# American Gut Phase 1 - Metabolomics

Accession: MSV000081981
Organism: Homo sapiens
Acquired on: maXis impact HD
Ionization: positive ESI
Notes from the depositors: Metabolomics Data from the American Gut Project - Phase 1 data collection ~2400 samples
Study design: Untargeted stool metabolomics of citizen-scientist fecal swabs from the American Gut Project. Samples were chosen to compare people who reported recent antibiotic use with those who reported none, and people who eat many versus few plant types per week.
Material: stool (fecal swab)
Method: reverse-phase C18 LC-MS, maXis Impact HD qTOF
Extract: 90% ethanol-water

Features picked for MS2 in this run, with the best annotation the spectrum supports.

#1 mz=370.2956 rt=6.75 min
86.0973 8
106.0501 100 C3H8NO3+
121.1006 4
265.2560 7
351.3426 7
352.2846 5 C21H38NO3+ (H2O lost)
368.3721 22
370.2931 22 precursor
Composition C21H40NO4+; not identified further.

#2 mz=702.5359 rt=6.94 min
85.1007 2 C6H13+
89.0592 11 C4H9O2+
133.0858 8 C6H13O3+
134.0895 1
177.1120 5 C8H17O4+
183.2117 1
184.0747 4 C12H10NO+
221.1392 2
265.1667 1
271.2623 2 C17H35O2+
315.2883 1 C19H39O3+
685.5103 13 C35H73O12+ (NH3 lost)
686.5153 6
702.5369 100 precursor
Composition C35H76NO12+; not identified further.

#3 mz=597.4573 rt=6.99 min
85.1019 19 C6H13+
89.0590 90 C4H9O2+
97.1006 8 C7H13+
133.0855 87 C6H13O3+
177.1114 46 C8H17O4+
183.2100 12 C13H27+
221.1393 16
227.2346 10
255.2319 56 C16H31O2+
271.2637 20 C17H35O2+
315.2854 22
415.2522 25 C18H39O10+
581.4297 9
597.4560 100 precursor
Likely formula C31H64O10 ([M+H]+, ion C31H65O10+).
Chance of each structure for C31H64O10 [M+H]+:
32% CCCCCCCCCCCCCOCCOCCOCCOCCOCCOCCOCCOCCOCCO
5% CC(C)CCCCCCCCCCOCCOCCOCCOCCOCCOCCOCCOCCOCCO
4% CCCCCCCCCCC(C)COCCOCCOCCOCCOCCOCCOCCOCCOCCO
59% not listed
